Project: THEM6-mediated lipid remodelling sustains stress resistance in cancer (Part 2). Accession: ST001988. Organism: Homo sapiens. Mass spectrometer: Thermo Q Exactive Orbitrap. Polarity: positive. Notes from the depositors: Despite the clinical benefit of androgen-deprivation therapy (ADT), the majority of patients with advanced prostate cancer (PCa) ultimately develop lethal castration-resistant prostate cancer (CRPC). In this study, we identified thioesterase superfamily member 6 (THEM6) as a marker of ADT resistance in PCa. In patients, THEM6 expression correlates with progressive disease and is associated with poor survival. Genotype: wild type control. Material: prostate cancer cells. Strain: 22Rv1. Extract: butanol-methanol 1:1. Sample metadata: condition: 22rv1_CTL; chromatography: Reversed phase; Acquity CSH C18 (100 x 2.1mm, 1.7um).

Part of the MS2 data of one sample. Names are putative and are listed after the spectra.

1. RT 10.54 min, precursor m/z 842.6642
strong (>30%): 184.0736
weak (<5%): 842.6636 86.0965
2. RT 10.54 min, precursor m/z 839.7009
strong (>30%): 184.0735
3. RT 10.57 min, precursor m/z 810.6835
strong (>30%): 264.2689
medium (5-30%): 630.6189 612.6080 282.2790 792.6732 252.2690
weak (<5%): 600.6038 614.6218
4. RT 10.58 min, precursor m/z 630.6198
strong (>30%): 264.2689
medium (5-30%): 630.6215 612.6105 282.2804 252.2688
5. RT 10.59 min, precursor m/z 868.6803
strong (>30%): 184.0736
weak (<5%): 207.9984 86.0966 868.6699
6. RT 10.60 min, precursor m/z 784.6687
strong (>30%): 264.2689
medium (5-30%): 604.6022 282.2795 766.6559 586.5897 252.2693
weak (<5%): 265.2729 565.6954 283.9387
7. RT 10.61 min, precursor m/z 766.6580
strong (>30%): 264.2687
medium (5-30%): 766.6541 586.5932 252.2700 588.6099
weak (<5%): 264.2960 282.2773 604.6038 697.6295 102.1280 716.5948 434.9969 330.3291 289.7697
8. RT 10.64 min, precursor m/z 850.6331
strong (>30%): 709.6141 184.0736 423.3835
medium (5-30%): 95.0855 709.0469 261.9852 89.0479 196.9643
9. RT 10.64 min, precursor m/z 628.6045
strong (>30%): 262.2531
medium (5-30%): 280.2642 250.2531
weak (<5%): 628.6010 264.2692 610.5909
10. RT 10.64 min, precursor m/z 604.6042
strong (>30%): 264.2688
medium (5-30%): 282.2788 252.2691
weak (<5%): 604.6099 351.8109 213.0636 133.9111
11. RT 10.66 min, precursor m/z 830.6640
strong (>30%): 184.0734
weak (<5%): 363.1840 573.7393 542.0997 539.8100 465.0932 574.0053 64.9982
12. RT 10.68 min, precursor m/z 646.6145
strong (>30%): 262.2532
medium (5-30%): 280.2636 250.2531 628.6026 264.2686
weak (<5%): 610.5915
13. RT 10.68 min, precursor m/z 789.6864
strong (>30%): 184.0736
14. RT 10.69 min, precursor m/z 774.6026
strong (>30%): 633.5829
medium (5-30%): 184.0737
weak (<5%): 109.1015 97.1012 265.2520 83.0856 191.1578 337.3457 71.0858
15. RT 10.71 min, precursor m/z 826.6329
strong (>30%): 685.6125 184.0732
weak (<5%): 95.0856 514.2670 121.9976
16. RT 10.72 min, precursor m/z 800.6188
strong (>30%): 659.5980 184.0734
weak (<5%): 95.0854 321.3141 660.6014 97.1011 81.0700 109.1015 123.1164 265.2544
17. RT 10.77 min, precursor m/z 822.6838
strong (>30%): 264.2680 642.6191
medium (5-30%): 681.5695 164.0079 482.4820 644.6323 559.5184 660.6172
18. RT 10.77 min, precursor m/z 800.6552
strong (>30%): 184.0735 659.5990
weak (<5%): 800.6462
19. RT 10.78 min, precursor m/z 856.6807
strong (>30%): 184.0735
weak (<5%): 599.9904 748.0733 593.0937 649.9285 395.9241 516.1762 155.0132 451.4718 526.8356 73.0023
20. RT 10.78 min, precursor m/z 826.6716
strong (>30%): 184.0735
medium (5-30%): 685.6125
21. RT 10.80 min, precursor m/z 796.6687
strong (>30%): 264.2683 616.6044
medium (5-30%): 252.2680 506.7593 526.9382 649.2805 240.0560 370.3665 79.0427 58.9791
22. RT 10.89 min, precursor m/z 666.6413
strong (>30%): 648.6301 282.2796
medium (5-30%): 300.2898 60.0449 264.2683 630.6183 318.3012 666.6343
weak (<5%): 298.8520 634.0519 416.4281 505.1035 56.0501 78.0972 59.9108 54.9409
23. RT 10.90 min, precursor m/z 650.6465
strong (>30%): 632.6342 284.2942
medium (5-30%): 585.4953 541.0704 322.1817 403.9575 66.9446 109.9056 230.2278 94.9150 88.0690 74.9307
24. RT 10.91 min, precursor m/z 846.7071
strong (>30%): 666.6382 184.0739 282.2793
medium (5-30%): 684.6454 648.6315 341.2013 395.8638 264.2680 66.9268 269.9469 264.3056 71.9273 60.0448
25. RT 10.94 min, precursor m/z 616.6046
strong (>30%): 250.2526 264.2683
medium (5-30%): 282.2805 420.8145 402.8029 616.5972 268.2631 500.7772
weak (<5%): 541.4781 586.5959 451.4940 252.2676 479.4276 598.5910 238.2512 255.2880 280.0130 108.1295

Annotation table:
1 (842.6642): C48H93NO8P+; most likely C48H92NO8P as [M+H]+. No structure assigned.
Assigned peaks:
184.0736 = C5H15NO4P+
842.6636 = C48H93NO8P+ (precursor)
2 (839.7009): SM 44:3;O2, C49H95N2O6P, [M+H]+; sphingomyelin by its class-specific fragments.
Assigned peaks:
184.0735 = C5H15NO4P+
3 (810.6835): hexosylceramide; HexCer 18:1;O2/24:1; C48H91NO8; [M+H]+. Double-bond positions are not determined.
Assigned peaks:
252.2690 = C17H34N+
264.2689 = C18H34N+
282.2790 = C18H36NO+
612.6080 = C42H78NO+
630.6189 = C42H80NO2+
792.6732 = C48H90NO7+
4 (630.6198): Composition C42H80NO2+; not identified further.
Assigned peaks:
252.2688 = C17H34N+
264.2689 = C18H34N+
282.2804 = C18H36NO+
612.6105 = C42H78NO+
630.6215 = C42H80NO2+ (precursor)
5 (868.6803): C50H95NO8P+; most likely C50H94NO8P as [M+H]+. No structure assigned. Class: Glycerophospholipids.
Assigned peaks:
184.0736 = C5H15NO4P+
868.6699 = C50H95NO8P+ (precursor)
6 (784.6687): hexosylceramide; HexCer 18:1;O2/22:0; C46H89NO8; [M+H]+. Double-bond positions are not determined.
Assigned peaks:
252.2693 = C17H34N+
264.2689 = C18H34N+
282.2795 = C18H36NO+
604.6022 = C40H78NO2+
766.6559 = C46H88NO7+
7 (766.6580): C46H88NO7+; most likely C46H89NO8 as [M+H-H2O]+. No structure assigned.
Assigned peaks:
252.2700 = C17H34N+
264.2687 = C18H34N+
586.5932 = C40H76NO+
588.6099 = C40H78NO+
766.6541 = C46H88NO7+ (precursor)
8 (850.6331): Composition C49H89NO8P+; not identified further. Class: Glycerophospholipids.
Assigned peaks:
95.0855 = C7H11+
184.0736 = C5H15NO4P+
423.3835 = C27H51O3+
709.6141 = C47H81O4+
9 (628.6045): Composition C42H78NO2+; not identified further.
Assigned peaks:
250.2531 = C17H32N+
262.2531 = C18H32N+
264.2692 = C18H34N+
280.2642 = C18H34NO+
628.6010 = C42H78NO2+ (precursor)
10 (604.6042): Composition C40H78NO2+; not identified further.
Assigned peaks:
252.2691 = C17H34N+
264.2688 = C18H34N+
282.2788 = C18H36NO+
604.6099 = C40H78NO2+ (precursor)
11 (830.6640): PC 39:1, C47H92NO8P, [M+H]+; phosphatidylcholine by its class-specific fragments.
Assigned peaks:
184.0734 = C5H15NO4P+
12 (646.6145): C42H80NO3+; most likely C42H79NO3 as [M+H]+. No structure assigned.
Assigned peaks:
250.2531 = C17H32N+
262.2532 = C18H32N+
264.2686 = C18H34N+
280.2636 = C18H34NO+
628.6026 = C42H78NO2+
13 (789.6864): C45H94N2O6P+; most likely C45H93N2O6P as [M+H]+. No structure assigned.
Assigned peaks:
184.0736 = C5H15NO4P+
14 (774.6026): Composition C43H85NO8P+; not identified further. Class: Glycerophospholipids.
Assigned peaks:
184.0737 = C5H15NO4P+
633.5829 = C41H77O4+
15 (826.6329): Composition C47H89NO8P+; not identified further. Class: Glycerophospholipids.
Assigned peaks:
95.0856 = C7H11+
184.0732 = C5H15NO4P+
685.6125 = C45H81O4+
16 (800.6188): Composition C45H87NO8P+; not identified further.
Assigned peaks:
184.0734 = C5H15NO4P+
659.5980 = C43H79O4+
17 (822.6838): Fragments are those of a hexosylceramide. Mass fits HexCer 18:1;O2/25:2, C49H91NO8, as [M+H]+.
Assigned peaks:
264.2680 = C18H34N+
642.6191 = C43H80NO2+
644.6323 = C43H82NO2+
660.6172 = C39H82NO6+
681.5695 = C41H77O7+
18 (800.6552): [M+H]+ of PC O-38:2, C46H90NO7P (rule-based lipid annotation).
Assigned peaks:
184.0735 = C5H15NO4P+
659.5990 = C43H79O4+
800.6462 = C46H91NO7P+ (precursor)
19 (856.6807): Composition C49H95NO8P+; not identified further. Class: Glycerophospholipids.
Assigned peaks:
184.0735 = C5H15NO4P+
20 (826.6716): Level 3: PC O-40:3 | C48H92NO7P | [M+H]+. Sum composition; the individual chains are not resolved.
Assigned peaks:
184.0735 = C5H15NO4P+
685.6125 = C45H81O4+
21 (796.6687): Level 3: HexCer 18:1;O2/23:1 | C47H89NO8 | [M+H]+.
Assigned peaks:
252.2680 = C17H34N+
264.2683 = C18H34N+
370.3665 = C23H48NO2+
616.6044 = C41H78NO2+
22 (666.6413): Composition C42H84NO4+; not identified further. Class: Sphingolipids.
Assigned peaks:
60.0449 = C2H6NO+
264.2683 = C18H34N+
282.2796 = C18H36NO+
300.2898 = C18H38NO2+
318.3012 = C18H40NO3+
630.6183 = C42H80NO2+
648.6301 = C42H82NO3+
666.6343 = C42H84NO4+ (precursor)
23 (650.6465): C42H84NO3+; most likely C42H83NO3 as [M+H]+. No structure assigned.
Assigned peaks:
284.2942 = C18H38NO+
632.6342 = C42H82NO2+
24 (846.7071): [M+H]+ of C48H95NO10. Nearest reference: HexCer 42:0;O4; the fit is partial.
Assigned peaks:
184.0739 = C9H12O4+•
264.2680 = C18H34N+
282.2793 = C18H36NO+
648.6315 = C42H82NO3+
666.6382 = C42H84NO4+
684.6454 = C46H84O3+•
25 (616.6046): ceramide; Cer 41:2;O2; C41H79NO3; [M+H-H2O]+.
Assigned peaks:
250.2526 = C17H32N+
252.2676 = C17H34N+
264.2683 = C18H34N+
268.2631 = C17H34NO+
282.2805 = C18H36NO+
586.5959 = C40H76NO+
616.5972 = C41H78NO2+ (precursor)
